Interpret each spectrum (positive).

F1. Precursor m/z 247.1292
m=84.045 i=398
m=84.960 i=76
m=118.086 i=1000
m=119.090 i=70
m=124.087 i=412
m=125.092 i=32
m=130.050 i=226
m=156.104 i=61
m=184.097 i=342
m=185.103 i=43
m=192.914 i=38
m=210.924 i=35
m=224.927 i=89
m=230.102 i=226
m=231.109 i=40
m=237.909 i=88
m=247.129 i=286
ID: C10H19N2O5+; most likely C10H18N2O5 as [M+H]+. No structure assigned. Estimated probability 0.99. Elutes at 30 s.
Annotated peaks: 247.129: C10H19N2O5+ precursor | 230.102: C10H16NO5+ (NH3 lost) | 184.097: C9H14NO3+ (CH5NO2 lost) | 130.050: C5H8NO3+ | 118.086: C5H12NO2+ | 84.045: C4H6NO+
Possible structures for C10H18N2O5 [M+H]+ (probability): gamma-glutamylvaline, CC(C)C(NC(=O)CCC(N)C(=O)O)C(=O)O: 0.22 | 2-amino-5-[[(1S)-1-carboxybutyl]amino]-5-oxopentanoic acid, CCCC(NC(=O)CCC(N)C(=O)O)C(=O)O: 0.15 | other: 0.63

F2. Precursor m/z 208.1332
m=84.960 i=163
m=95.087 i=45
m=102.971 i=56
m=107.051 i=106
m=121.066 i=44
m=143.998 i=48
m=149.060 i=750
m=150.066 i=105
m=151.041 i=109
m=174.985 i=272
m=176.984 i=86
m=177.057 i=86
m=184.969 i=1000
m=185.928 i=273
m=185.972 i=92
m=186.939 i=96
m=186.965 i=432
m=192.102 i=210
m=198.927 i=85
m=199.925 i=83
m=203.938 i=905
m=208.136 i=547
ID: Unknown. Elutes at 58 s.

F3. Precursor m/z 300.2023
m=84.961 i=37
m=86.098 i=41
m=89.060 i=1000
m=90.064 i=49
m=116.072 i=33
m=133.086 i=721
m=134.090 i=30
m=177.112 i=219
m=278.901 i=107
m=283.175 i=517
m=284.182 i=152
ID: Best structure, with high confidence: Hexaethylene glycol, OCCOCCOCCOCCOCCOCCO (C12H26O7, [M+NH4]+). Estimated probability 0.92. Elutes at 92 s.
Annotated peaks: 283.175: C12H27O7+ (NH3 lost) | 133.086: C6H13O3+ | 89.060: C4H9O2+
Possible structures for C12H26O7 [M+NH4]+ (probability): Hexaethylene glycol, OCCOCCOCCOCCOCCOCCO: 0.92 | other: 0.08

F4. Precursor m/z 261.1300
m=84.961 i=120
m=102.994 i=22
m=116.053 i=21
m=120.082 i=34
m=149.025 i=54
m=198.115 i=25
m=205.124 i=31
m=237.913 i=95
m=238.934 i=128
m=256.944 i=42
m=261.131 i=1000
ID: Unassigned. Elutes at 92 s.

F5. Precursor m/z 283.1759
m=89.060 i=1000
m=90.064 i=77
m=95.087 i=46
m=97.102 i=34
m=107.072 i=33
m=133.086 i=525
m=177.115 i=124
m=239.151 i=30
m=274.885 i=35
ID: [M+H]+, C12H26O7, OCCOCCOCCOCCOCCOCCO, Hexaethylene glycol [level 2]. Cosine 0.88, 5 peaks. May be an in-source fragment of F3. Elutes at 93 s.
Annotated peaks: 133.086: C6H13O3+ | 89.060: C4H9O2+

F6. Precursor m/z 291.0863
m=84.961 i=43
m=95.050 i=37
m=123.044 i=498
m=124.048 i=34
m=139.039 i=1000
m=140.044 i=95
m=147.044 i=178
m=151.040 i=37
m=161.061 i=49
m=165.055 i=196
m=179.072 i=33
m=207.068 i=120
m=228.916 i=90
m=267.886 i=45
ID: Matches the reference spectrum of epicatechin. Formula C15H14O6, ion [M+H]+, structure Oc1cc(O)c2c(c1)OC(c1ccc(O)c(O)c1)C(O)C2. Alternative with the same formula: 3`,4,4`,5,7-Pentahydroxyflavan (Oc1cc(O)c2c(c1)OC(c1ccc(O)c(O)c1)CC2O). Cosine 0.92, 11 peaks. Elutes at 101 s.
Annotated peaks: 165.055: C9H9O3+ | 161.061: C10H9O2+ | 151.040: C8H7O3+ | 147.044: C9H7O2+ | 139.039: C7H7O3+ | 123.044: C7H7O2+ | 95.050: C6H7O+

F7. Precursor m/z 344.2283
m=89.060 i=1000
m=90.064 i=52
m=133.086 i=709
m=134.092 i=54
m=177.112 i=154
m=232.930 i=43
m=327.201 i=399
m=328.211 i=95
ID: Best structure, with high confidence: heptaethylene glycol, OCCOCCOCCOCCOCCOCCOCCO (C14H30O8, [M+NH4]+). Likely class: Organooxygen compounds. Estimated probability 0.96. Elutes at 109 s.
Annotated peaks: 327.201: C14H31O8+ (NH3 lost) | 177.112: C8H17O4+ | 133.086: C6H13O3+ | 89.060: C4H9O2+
Possible structures for C14H30O8 [M+NH4]+ (probability): heptaethylene glycol, OCCOCCOCCOCCOCCOCCOCCO: 0.96 | other: 0.04

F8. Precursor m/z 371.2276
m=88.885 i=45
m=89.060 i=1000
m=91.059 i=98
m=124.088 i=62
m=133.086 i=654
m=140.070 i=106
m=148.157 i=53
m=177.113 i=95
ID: Best structure, with high confidence: Octaethylene glycol, OCCOCCOCCOCCOCCOCCOCCOCCO (C16H34O9, [M+H]+). Estimated probability 0.90. Elutes at 118 s.
Annotated peaks: 177.113: C8H17O4+ | 133.086: C6H13O3+ | 89.060: C4H9O2+
Possible structures for C16H34O9 [M+H]+ (probability): Octaethylene glycol, OCCOCCOCCOCCOCCOCCOCCOCCO: 0.90 | other: 0.10

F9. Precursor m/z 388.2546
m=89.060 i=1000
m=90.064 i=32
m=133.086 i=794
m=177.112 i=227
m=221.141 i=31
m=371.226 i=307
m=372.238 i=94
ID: Best structure, with high confidence: Octaethylene glycol, OCCOCCOCCOCCOCCOCCOCCOCCO (C16H34O9, [M+NH4]+). Estimated probability 0.90. Elutes at 119 s.
Annotated peaks: 371.226: C16H35O9+ (NH3 lost) | 177.112: C8H17O4+ | 133.086: C6H13O3+ | 89.060: C4H9O2+
Possible structures for C16H34O9 [M+NH4]+ (probability): Octaethylene glycol, OCCOCCOCCOCCOCCOCCOCCOCCO: 0.90 | other: 0.10

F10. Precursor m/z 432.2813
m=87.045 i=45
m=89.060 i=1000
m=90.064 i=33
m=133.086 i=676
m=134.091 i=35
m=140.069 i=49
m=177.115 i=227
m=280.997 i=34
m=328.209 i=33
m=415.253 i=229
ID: Composition C18H42NO10+; not identified further. Estimated probability 1.00. Elutes at 123 s.
Annotated peaks: 415.253: C18H39O10+ (NH3 lost) | 177.115: C11H15NO+• | 133.086: C6H13O3+ | 89.060: C4H9O2+ | 87.045: C4H7O2+

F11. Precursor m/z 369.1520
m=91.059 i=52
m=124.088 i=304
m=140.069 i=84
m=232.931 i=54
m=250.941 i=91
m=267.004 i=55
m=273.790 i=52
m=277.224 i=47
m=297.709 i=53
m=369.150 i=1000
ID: Unknown. Elutes at 124 s.

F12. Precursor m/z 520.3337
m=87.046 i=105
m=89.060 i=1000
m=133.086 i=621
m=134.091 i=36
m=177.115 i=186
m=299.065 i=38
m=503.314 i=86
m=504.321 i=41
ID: Putatively undecaethylene glycol (C22H46O12, [M+NH4]+): O(CCOCCOCCOCCO)CCOCCOCCOCCOCCOCCOCCO. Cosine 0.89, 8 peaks. Elutes at 138 s.
Annotated peaks: 177.115: C11H15NO+• | 133.086: C6H13O3+ | 89.060: C4H9O2+

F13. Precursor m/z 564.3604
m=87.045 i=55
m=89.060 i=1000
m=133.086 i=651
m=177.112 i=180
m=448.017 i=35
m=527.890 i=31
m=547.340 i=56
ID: C24H50O13, [M+NH4]+: dodecaethylene glycol or an isomer (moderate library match). OCCOCCOCCOCCOCCOCCOCCOCCOCCOCCOCCOCCO. Elutes at 143 s.
Annotated peaks: 177.112: C8H17O4+ | 133.086: C6H13O3+ | 89.060: C4H9O2+ | 87.045: C4H7O2+

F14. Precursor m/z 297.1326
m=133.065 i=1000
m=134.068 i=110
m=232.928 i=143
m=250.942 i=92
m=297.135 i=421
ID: C15H21O6+; most likely C15H20O6 as [M+H]+. No structure assigned. Estimated probability 0.92. Elutes at 149 s.
Annotated peaks: 297.135: C15H21O6+ precursor | 133.065: C9H9O+

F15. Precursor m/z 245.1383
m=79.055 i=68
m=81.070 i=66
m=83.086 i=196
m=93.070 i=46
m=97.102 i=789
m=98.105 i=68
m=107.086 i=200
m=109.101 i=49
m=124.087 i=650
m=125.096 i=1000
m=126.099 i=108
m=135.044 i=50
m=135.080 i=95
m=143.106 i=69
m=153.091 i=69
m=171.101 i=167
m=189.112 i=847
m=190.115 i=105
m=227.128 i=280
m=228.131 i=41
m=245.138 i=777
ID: Composition C12H21O5+; not identified further. Estimated probability 0.99. Elutes at 157 s.
Annotated peaks: 245.138: C12H21O5+ precursor | 227.128: C12H19O4+ (H2O lost) | 189.112: C9H17O4+ (C3H4O lost) | 171.101: C9H15O3+ (C3H6O2 lost) | 153.091: C9H13O2+ (C3H8O3 lost) | 143.106: C8H15O2+ | 135.080: C9H11O+ | 125.096: C8H13O+ | 109.101: C8H13+ | 107.086: C8H11+ | 97.102: C7H13+ | 93.070: C7H9+ | 83.086: C6H11+ | 81.070: C6H9+ | 79.055: C6H7+

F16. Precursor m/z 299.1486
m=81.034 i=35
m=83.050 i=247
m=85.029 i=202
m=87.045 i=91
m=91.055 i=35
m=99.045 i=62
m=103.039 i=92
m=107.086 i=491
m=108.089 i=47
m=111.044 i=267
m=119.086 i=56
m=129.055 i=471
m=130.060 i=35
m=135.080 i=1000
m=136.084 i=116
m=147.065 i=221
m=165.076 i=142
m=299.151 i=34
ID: C15H23O6+; most likely C15H22O6 as [M+H]+. No structure assigned. Estimated probability 0.98. Elutes at 161 s.
Annotated peaks: 299.151: C15H23O6+ precursor | 165.076: C6H13O5+ | 147.065: C6H11O4+ | 135.080: C9H11O+ | 129.055: C6H9O3+ | 119.086: C9H11+ | 111.044: C6H7O2+ | 107.086: C8H11+ | 103.039: C4H7O3+ | 99.045: C5H7O2+ | 87.045: C4H7O2+ | 85.029: C4H5O2+ | 83.050: C5H7O+
Possible structures for C15H22O6 [M+H]+ (probability): Cc1ccc(C2OCC(O)C(C(O)C(O)CO)O2)cc1C: 0.17 | Cc1ccc(C2OC(CO)C(O)C(C(O)CO)O2)cc1C: 0.08 | Cc1ccc(C2OCC(O)C(C(O)C(O)CO)O2)c(C)c1: 0.06 | other: 0.69

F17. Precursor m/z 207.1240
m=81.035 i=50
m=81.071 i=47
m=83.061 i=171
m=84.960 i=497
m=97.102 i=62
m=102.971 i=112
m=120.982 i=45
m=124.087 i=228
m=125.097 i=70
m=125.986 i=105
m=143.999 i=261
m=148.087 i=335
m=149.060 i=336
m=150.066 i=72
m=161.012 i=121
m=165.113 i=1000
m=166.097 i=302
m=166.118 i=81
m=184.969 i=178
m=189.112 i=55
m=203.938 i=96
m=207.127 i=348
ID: Composition C10H15N4O+; not identified further. Estimated probability 0.96. Elutes at 167 s.
Annotated peaks: 166.097: C8H12N3O+ (C2H3N lost) | 165.113: C8H13N4+ (C2H2O lost) | 149.060: C7H7N3O+• | 148.087: C8H10N3+ (C2H5NO lost) | 125.097: C8H13O+ (C2H2N4 lost) | 124.087: C6H10N3+ (C4H5NO lost) | 97.102: C7H13+ | 83.061: C4H7N2+

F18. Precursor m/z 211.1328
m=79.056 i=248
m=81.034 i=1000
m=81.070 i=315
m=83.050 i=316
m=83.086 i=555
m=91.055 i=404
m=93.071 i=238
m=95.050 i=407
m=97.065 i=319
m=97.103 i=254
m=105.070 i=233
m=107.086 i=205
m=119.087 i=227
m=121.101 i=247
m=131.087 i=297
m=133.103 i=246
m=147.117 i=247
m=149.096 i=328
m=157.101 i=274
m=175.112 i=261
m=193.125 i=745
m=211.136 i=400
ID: Composition C12H19O3+; not identified further. Estimated probability 1.00. Elutes at 173 s.
Annotated peaks: 175.112: C12H15O+ (2 H2O lost) | 157.101: C12H13+ (3 H2O lost) | 149.096: C10H13O+ (C2H6O2 lost) | 147.117: C11H15+ (CH2O2 + H2O lost) | 107.086: C8H11+ | 105.070: C8H9+ | 97.065: C6H9O+ | 95.050: C6H7O+ | 91.055: C7H7+ | 83.086: C6H11+ | 83.050: C5H7O+ | 81.070: C6H9+ | 81.034: C5H5O+
Possible structures for C12H18O3 [M+H]+ (probability): 2-furan-octanoic acid, O=C(O)CCCCCCCc1ccco1: 0.29 | other: 0.71

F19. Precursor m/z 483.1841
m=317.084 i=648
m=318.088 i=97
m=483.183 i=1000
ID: C21H32NaO11+; most likely C21H32O11 as [M+Na]+. No structure assigned. Estimated probability 0.99. Elutes at 173 s.
Annotated peaks: 483.183: C21H32NaO11+ precursor | 317.084: C11H18NaO9+
Possible structures for C21H32O11 [M+Na]+ (probability): C=C(C)C1CC=C(C(=O)OC2OC(COC3OCC(O)C(O)C3O)C(O)C(O)C2O)CC1: 0.16 | CC1(C)C2CC=C(C(=O)OC3OC(COC4OCC(O)C(O)C4O)C(O)C(O)C3O)C1C2: 0.04 | other: 0.80

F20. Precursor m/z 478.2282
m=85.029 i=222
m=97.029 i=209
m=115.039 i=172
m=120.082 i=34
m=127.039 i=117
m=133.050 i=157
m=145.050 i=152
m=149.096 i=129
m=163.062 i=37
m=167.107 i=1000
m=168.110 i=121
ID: C21H36NO11+; most likely C21H32O11 as [M+NH4]+. No structure assigned. Estimated probability 0.98. Elutes at 173 s.
Annotated peaks: 167.107: C10H15O2+ | 149.096: C10H13O+ | 145.050: C6H9O4+ | 133.050: C5H9O4+ | 127.039: C6H7O3+ | 115.039: C5H7O3+ | 97.029: C5H5O2+ | 85.029: C4H5O2+
Possible structures for C21H32O11 [M+NH4]+ (probability): C=C(C)C1CC=C(C(=O)OC2OC(COC3OCC(O)C(O)C3O)C(O)C(O)C2O)CC1: 0.05 | CC1(C)C2CC=C(C(=O)OC3OC(COC4OCC(O)C(O)C4O)C(O)C(O)C3O)C1C2: 0.05 | other: 0.90

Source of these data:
Organism listed for the study: Homo sapiens
MS platform: Q Exactive
Study design: Soil collected beneath the left hip of two human corpses in a forensic decomposition study was sampled at multiple time points after placement. The design follows soil metabolite changes over days of decomposition, including before and after rupture.
Preparation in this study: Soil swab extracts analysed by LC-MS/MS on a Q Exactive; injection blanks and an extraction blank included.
Sample metadata: treatment: corpse decomposition; material: soil beneath corpse left hip; setting: pine forest; health: post rupture; time: 12 days since placement
Dataset: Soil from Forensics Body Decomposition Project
